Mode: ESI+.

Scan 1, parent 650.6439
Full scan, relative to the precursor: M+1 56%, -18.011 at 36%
big peaks (above 33% of base peak): 264.268 [C18H34N+] | mid-size peaks (8-33%): 252.268 [C17H34N+] 282.278 632.634 [C42H82NO2+] | small peaks (below 8%): 184.073 368.388 602.624 614.624
Assignment: Fragments are those of a ceramide. Mass fits Cer 18:1;O2/24:0, C42H83NO3, as [M+H]+. Retention time: 876 s. CE 25.

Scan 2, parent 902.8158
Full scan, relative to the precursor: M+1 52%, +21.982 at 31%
big peaks (above 33% of base peak): 603.534 [C39H71O4+] | mid-size peaks (8-33%): 81.070 [C6H9+] 88.113 [C5H14N+] 95.086 [C7H11+] 109.101 [C8H13+] 121.101 [C9H13+] 601.518 [C39H69O4+] 605.552 [C39H73O4+] 814.601 | small peaks (below 8%): 83.086 [C6H11+] 93.070 [C7H9+] 97.101 [C7H13+] 123.117 [C9H15+] 135.117 [C10H15+] 265.251 575.501 577.514 602.522
Assignment: [M+NH4]+ of TG 54:3, C57H104O6 (rule-based lipid annotation). Retention time: 867 s. CE 25.

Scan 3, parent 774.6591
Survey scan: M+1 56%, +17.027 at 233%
big peaks (above 33% of base peak): 81.070 [C6H9+] 95.086 [C7H11+] 109.101 [C8H13+] 184.073 453.393 [C28H53O4+] 477.392 547.472 [C35H63O4+] 549.486 561.486 575.504 [C37H67O4+] 603.533 [C39H71O4+] | mid-size peaks (8-33%): 123.117 [C9H15+] 203.179 [C15H23+] 475.377 501.394 [C32H53O4+] 515.411 [C33H55O4+] 529.424 [C34H57O4+] 589.521 [C38H69O4+]
Assignment: Level 3: TG 45:4 | C48H84O6 | [M+NH4]+. Retention time: 877 s. CE 25.

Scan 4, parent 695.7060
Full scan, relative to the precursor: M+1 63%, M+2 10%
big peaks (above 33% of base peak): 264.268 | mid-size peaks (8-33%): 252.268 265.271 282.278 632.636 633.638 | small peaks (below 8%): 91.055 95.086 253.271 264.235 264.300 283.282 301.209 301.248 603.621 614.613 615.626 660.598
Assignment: No annotation. Retention time: 867 s. CE 25.

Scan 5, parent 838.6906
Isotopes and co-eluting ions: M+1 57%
big peaks (above 33% of base peak): 79.055 [C6H7+] 81.070 [C6H9+] 93.070 [C7H9+] 95.086 [C7H11+] 107.086 [C8H11+] 109.101 [C8H13+] 119.086 [C9H11+] 121.101 [C9H13+] 123.117 [C9H15+] 133.101 [C10H13+] 163.148 [C12H19+] 337.273 517.424 [C33H57O4+] 519.440 [C33H59O4+] 541.425 [C35H57O4+] 543.440 [C35H59O4+] 597.487 [C39H65O4+] 599.503 [C39H67O4+]
Assignment: Lipid: TG 50:7 (C53H88O6, [M+NH4]+). Sum composition; the individual chains are not resolved. Retention time: 866 s. CE 25.

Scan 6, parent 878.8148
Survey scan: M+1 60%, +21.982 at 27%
big peaks (above 33% of base peak): 577.518 579.534 [C37H71O4+] 605.550 [C39H73O4+] | mid-size peaks (8-33%): 81.070 [C6H9+] 83.086 [C6H11+] 95.086 [C7H11+] 97.101 [C7H13+] 109.101 [C8H13+] 123.117 [C9H15+] 239.236 578.520 | small peaks (below 8%): 85.102 [C6H13+] 121.101 [C9H13+] 265.252 575.503 576.505 581.542 604.536
Assignment: triacylglycerol; TG 52:1; C55H104O6; [M+NH4]+. Sum composition; the individual chains are not resolved. Retention time: 879 s. CE 25.

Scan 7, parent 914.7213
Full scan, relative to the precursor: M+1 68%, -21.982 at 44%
big peaks (above 33% of base peak): 81.070 [C6H9+] 95.086 [C7H11+] 121.101 [C9H13+] 569.455 [C37H61O4+] | mid-size peaks (8-33%): 79.055 [C6H7+] 91.055 [C7H7+] 93.070 [C7H9+] 105.070 [C8H9+] 107.086 [C8H11+] 109.101 [C8H13+] 119.086 [C9H11+] 131.085 [C10H11+] 133.101 [C10H13+] 135.117 [C10H15+] 337.273 [C21H37O3+] 595.472 [C39H63O4+] 615.497 [C39H67O5+] 647.504 [C43H67O4+]
Assignment: Lipid: TG 56:11 (C59H92O6, [M+NH4]+). Only the total of carbons and double bonds is known. Retention time: 868 s. CE 25.

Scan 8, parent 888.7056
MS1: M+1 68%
big peaks (above 33% of base peak): 81.070 [C6H9+] 95.086 [C7H11+] 543.440 [C35H59O4+] 575.502 [C37H67O4+] 621.487 [C41H65O4+] | mid-size peaks (8-33%): 79.055 [C6H7+] 91.055 [C7H7+] 93.070 [C7H9+] 105.070 [C8H9+] 107.086 [C8H11+] 109.101 [C8H13+] 119.086 [C9H11+] 121.101 [C9H13+] 131.085 [C10H11+] 133.101 [C10H13+] 135.117 [C10H15+] 615.508 647.504 [C43H67O4+]
Assignment: Ion C57H94NO6+, likely [M+NH4]+ of C57H90O6; structure open. Class: Glycerolipids. (p = 0.98). Retention time: 878 s. CE 25.

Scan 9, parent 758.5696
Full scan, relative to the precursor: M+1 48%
big peaks (above 33% of base peak): 184.073 [C5H15NO4P+] | small peaks (below 8%): 86.097 125.000 299.061 758.568 [C42H81NO8P+ (precursor)]
Assignment: Lipid PC 34:2 (C42H80NO8P, [M+H]+); chains and positions are not fixed. (p = 0.99). Retention time: 868 s. CE 25.

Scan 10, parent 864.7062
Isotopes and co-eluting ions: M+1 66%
big peaks (above 33% of base peak): 81.070 [C6H9+] 95.086 [C7H11+] 121.101 [C9H13+] 161.132 [C12H17+] 567.440 [C37H59O4+] 569.456 [C37H61O4+] 571.471 [C37H63O4+] 595.472 [C39H63O4+] | mid-size peaks (8-33%): 79.055 [C6H7+] 91.055 [C7H7+] 93.070 [C7H9+] 109.101 [C8H13+] 119.086 [C9H11+] 123.117 [C9H15+] 133.101 [C10H13+] 135.117 [C10H15+] 337.273 597.488 [C39H65O4+]
Assignment: [M+NH4]+ of TG 52:8, C55H90O6 (rule-based lipid annotation). Retention time: 868 s. CE 25.

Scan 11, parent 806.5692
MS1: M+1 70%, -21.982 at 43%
big peaks (above 33% of base peak): 184.073 [C5H15NO4P+] | mid-size peaks (8-33%): 549.487 [C35H65O4+] 575.502 | small peaks (below 8%): 81.070 86.097 [C5H12N+] 88.112 95.086 109.101 125.000 577.517 603.534 [C39H71O4+] 806.562 [C46H81NO8P+ (precursor)]
Assignment: Lipid: PC 38:6 (C46H80NO8P, [M+H]+). Retention time: 877 s. CE 25.

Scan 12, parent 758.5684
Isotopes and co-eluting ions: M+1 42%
big peaks (above 33% of base peak): 184.073 [C5H15NO4P+] | small peaks (below 8%): 86.097 [C5H12N+] 125.000 299.061 758.568 [C42H81NO8P+ (precursor)]
Assignment: Lipid PC 34:2 (C42H80NO8P, [M+H]+); chains and positions are not fixed. (p = 0.99). Retention time: 883 s. CE 25.

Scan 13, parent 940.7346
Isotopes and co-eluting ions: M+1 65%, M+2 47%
big peaks (above 33% of base peak): 81.070 [C6H9+] 91.055 [C7H7+] 93.070 [C7H9+] 95.086 [C7H11+] 121.101 [C9H13+] 595.471 [C39H63O4+] 645.487 [C43H65O4+] | mid-size peaks (8-33%): 79.055 [C6H7+] 105.070 [C8H9+] 107.086 [C8H11+] 109.101 [C8H13+] 119.086 [C9H11+] 131.085 [C10H11+] 133.101 [C10H13+] 135.117 [C10H15+] 145.101 [C11H13+] 147.117 [C11H15+] 161.132 [C12H17+]
Assignment: Level 3: TG 58:12 | C61H94O6 | [M+NH4]+. Retention time: 874 s. CE 25.

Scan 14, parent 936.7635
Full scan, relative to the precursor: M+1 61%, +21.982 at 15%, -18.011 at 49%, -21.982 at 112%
big peaks (above 33% of base peak): 81.070 [C6H9+] 95.086 [C7H11+] 575.502 [C37H67O4+] 599.502 [C39H67O4+] | mid-size peaks (8-33%): 83.086 [C6H11+] 88.112 [C5H14N+] 91.055 [C7H7+] 93.070 [C7H9+] 109.101 [C8H13+] 121.101 [C9H13+] 123.117 [C9H15+] 133.101 [C10H13+] 263.236 [C18H31O+] 313.273 337.273 577.517 601.512 663.497 [C43H67O5+]
Assignment: Precursor ion composition C59H102NO7+; no structure assigned. Retention time: 877 s. CE 25.

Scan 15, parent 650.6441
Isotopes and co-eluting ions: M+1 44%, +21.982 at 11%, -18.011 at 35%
big peaks (above 33% of base peak): 264.268 | mid-size peaks (8-33%): 252.268 [C17H34N+] 282.278 632.633 [C42H82NO2+] | small peaks (below 8%): 368.388 602.619 614.622 [C42H80NO+]
Assignment: [M+H]+ of Cer 18:1;O2/24:0, C42H83NO3 (rule-based lipid annotation). Double-bond positions are not determined. Retention time: 869 s. CE 25.

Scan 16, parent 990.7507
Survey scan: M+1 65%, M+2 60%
big peaks (above 33% of base peak): 645.487 [C43H65O4+] | mid-size peaks (8-33%): 79.055 [C6H7+] 81.070 [C6H9+] 91.055 [C7H7+] 93.070 [C7H9+] 95.086 [C7H11+] 102.128 105.070 [C8H9+] 107.086 [C8H11+] 117.070 [C9H9+] 119.086 [C9H11+] 121.101 [C9H13+] 131.085 [C10H11+] 133.101 [C10H13+] 135.117 [C10H15+] 145.101 [C11H13+] 159.116 [C12H15+] 695.503 [C47H67O4+]
Assignment: The ion is C65H100NO6+. Class: Glycerolipids. (p = 0.99). Retention time: 872 s. CE 25.

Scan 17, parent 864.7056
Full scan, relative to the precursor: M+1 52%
big peaks (above 33% of base peak): 81.070 [C6H9+] 93.070 [C7H9+] 95.086 [C7H11+] 109.101 [C8H13+] 121.101 [C9H13+] 135.117 [C10H15+] 545.455 567.440 [C37H59O4+] 569.455 571.471 [C37H63O4+] 597.487 [C39H65O4+] | mid-size peaks (8-33%): 79.055 [C6H7+] 107.086 [C8H11+] 119.085 [C9H11+] 123.117 [C9H15+] 133.101 [C10H13+] 161.132 [C12H17+] 337.273
Assignment: [M+NH4]+ of TG 52:8, C55H90O6 (rule-based lipid annotation). Only the total of carbons and double bonds is known. Retention time: 874 s. CE 25.

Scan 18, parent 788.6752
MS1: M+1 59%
big peaks (above 33% of base peak): 491.409 [C31H55O4+] 493.425 [C31H57O4+] 517.424 [C33H57O4+] 545.455 [C35H61O4+] 573.486 [C37H65O4+] | mid-size peaks (8-33%): 81.070 [C6H9+] 95.086 [C7H11+] 109.101 [C8H13+] 121.101 [C9H13+] 135.117 [C10H15+] 163.148 [C12H19+] 184.073 311.257 337.272 489.393 [C31H53O4+] 519.440 571.471 599.502 [C39H67O4+]
Assignment: Level 3: TG 46:4 | C49H86O6 | [M+NH4]+. Sum composition; the individual chains are not resolved. Retention time: 880 s. CE 25.

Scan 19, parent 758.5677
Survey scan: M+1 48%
big peaks (above 33% of base peak): 184.073 [C5H15NO4P+] | small peaks (below 8%): 86.097 125.000 299.061 758.567 [C42H81NO8P+ (precursor)]
Assignment: Lipid PC 34:2 (C42H80NO8P, [M+H]+); chains and positions are not fixed. (p = 0.99). Retention time: 876 s. CE 25.

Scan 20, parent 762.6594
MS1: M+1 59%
big peaks (above 33% of base peak): 463.378 [C29H51O4+] 465.393 [C29H53O4+] 467.409 [C29H55O4+] 489.393 [C31H53O4+] 491.409 [C31H55O4+] 547.471 [C35H63O4+] 575.502 | mid-size peaks (8-33%): 81.070 [C6H9+] 95.086 [C7H11+] 109.101 [C8H13+] 121.101 [C9H13+] 135.117 [C10H15+] 163.148 [C12H19+] 517.424 [C33H57O4+] 519.440 [C33H59O4+] 521.455 545.456 [C35H61O4+] 573.487 [C37H65O4+]
Assignment: Lipid: TG 44:3 (C47H84O6, [M+NH4]+). Retention time: 878 s. CE 25.

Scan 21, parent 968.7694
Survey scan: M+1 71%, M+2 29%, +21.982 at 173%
big peaks (above 33% of base peak): 79.054 [C6H7+] 81.070 [C6H9+] 83.086 [C6H11+] 91.055 [C7H7+] 93.070 [C7H9+] 95.086 [C7H11+] 102.128 105.070 [C8H9+] 107.086 [C8H11+] 109.102 [C8H13+] 119.086 [C9H11+] 121.101 [C9H13+] 131.085 [C10H11+] 135.117 [C10H15+] 145.101 [C11H13+] | mid-size peaks (8-33%): 117.070 [C9H9+] 367.223 649.515
Assignment: The ion is C63H102NO6+. Class: Glycerolipids. (p = 0.99). Retention time: 878 s. CE 25.

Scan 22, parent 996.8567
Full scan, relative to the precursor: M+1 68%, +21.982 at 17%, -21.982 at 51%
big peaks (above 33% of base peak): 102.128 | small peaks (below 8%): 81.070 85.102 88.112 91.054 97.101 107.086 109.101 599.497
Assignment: No annotation. Retention time: 866 s. CE 25.

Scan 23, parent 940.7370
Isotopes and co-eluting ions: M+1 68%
big peaks (above 33% of base peak): 81.070 [C6H9+] 91.055 [C7H7+] 93.070 [C7H9+] 95.086 [C7H11+] 119.086 [C9H11+] 161.132 [C12H17+] 337.273 [C21H37O3+] 595.472 [C39H63O4+] 647.503 [C43H67O4+] | mid-size peaks (8-33%): 79.055 [C6H7+] 105.070 [C8H9+] 107.086 [C8H11+] 121.101 [C9H13+] 131.086 [C10H11+] 133.101 [C10H13+] 145.101 [C11H13+] 159.116 [C12H15+] 643.471 [C43H63O4+]
Assignment: Level 3: TG 58:12 | C61H94O6 | [M+NH4]+. Sum composition; the individual chains are not resolved. Retention time: 880 s. CE 25.

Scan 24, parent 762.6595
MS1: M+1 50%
big peaks (above 33% of base peak): 463.378 [C29H51O4+] 465.393 [C29H53O4+] 491.408 [C31H55O4+] 517.424 [C33H57O4+] 547.471 [C35H63O4+] | mid-size peaks (8-33%): 81.070 [C6H9+] 95.086 [C7H11+] 109.101 [C8H13+] 135.117 [C10H15+] 184.073 467.409 [C29H55O4+] 489.393 [C31H53O4+] 493.425 [C31H57O4+] 519.440 [C33H59O4+] 545.455 573.486 575.502 601.519 [C39H69O4+]
Assignment: Lipid: TG 44:3 (C47H84O6, [M+NH4]+). Only the total of carbons and double bonds is known. Retention time: 871 s. CE 25.

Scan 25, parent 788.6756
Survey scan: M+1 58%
big peaks (above 33% of base peak): 491.409 [C31H55O4+] 599.502 [C39H67O4+] | mid-size peaks (8-33%): 81.070 [C6H9+] 95.086 [C7H11+] 109.101 [C8H13+] 155.143 [C10H19O+] 184.073 263.236 [C18H31O+] 517.424 [C33H57O4+] 519.440 [C33H59O4+] 545.456 [C35H61O4+] 571.470 573.486 [C37H65O4+] | small peaks (below 8%): 83.086 [C6H11+] 121.101 [C9H13+] 123.117 [C9H15+] 135.117 [C10H15+] 493.426 [C31H57O4+]
Assignment: Level 3: TG 46:4 | C49H86O6 | [M+NH4]+. Sum composition; the individual chains are not resolved. Retention time: 873 s. CE 25.

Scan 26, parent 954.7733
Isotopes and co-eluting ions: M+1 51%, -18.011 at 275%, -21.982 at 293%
big peaks (above 33% of base peak): 81.070 [C6H9+] 95.086 [C7H11+] 577.518 [C35H70NaO4+] 601.519 | mid-size peaks (8-33%): 79.055 [C6H7+] 83.086 [C6H11+] 88.112 [C5H14N+] 91.055 [C7H7+] 93.070 [C7H9+] 97.102 [C7H13+] 109.101 [C8H13+] 119.085 [C9H11+] 121.101 [C9H13+] 135.117 [C10H15+] 184.073 [C9H12O4+•] 339.289 [C21H39O3+] 575.503 866.632
Assignment: The ion is C57H105NNaO8+. Another ion of the same compound would help confirm this. (p = 0.94). Retention time: 869 s. CE 25.

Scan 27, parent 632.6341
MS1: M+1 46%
big peaks (above 33% of base peak): 264.268 | mid-size peaks (8-33%): 252.268 [C17H34N+] 282.278 632.634 [C42H82NO2+ (precursor)] | small peaks (below 8%): 197.080 368.388 602.621 614.622 [C42H80NO+]
Assignment: Head-group and chain ions give ceramide: Cer 18:1;O2/24:0, C42H83NO3, [M+H-H2O]+. Double-bond positions are not determined. Retention time: 876 s. CE 25.

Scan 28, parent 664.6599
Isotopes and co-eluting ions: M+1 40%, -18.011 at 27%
big peaks (above 33% of base peak): 264.268 | mid-size peaks (8-33%): 252.268 282.278 495.265 496.268 552.331 608.393 646.649 [C43H84NO2+] | small peaks (below 8%): 278.284 [C19H36N+] 292.299 301.223 382.405 439.203 440.206 551.327 607.387 616.640 628.637
Assignment: Cer 18:1;O2/25:0, C43H85NO3, [M+H]+; ceramide by its class-specific fragments. Retention time: 883 s. CE 25.

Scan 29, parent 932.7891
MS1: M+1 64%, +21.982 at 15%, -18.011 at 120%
big peaks (above 33% of base peak): 81.070 [C6H9+] 95.086 [C7H11+] 261.221 [C18H29O+] 277.215 599.502 [C39H67O4+] 603.534 [C39H71O4+] 615.497 [C39H67O5+] | mid-size peaks (8-33%): 83.086 [C6H11+] 88.112 93.070 [C7H9+] 109.101 [C8H13+] 121.101 [C9H13+] 135.117 [C10H15+] 149.132 [C11H17+] 265.251 339.288 601.519 [C39H69O4+] 623.502
Assignment: The ion is C57H106NO8+. Class: Glycerolipids. (p = 0.97). Retention time: 877 s. CE 25.

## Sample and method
Mass spectrometer: Thermo Q Exactive Plus Orbitrap
Run type: pooled QC
Method: positive mode, reversed phase C18
Run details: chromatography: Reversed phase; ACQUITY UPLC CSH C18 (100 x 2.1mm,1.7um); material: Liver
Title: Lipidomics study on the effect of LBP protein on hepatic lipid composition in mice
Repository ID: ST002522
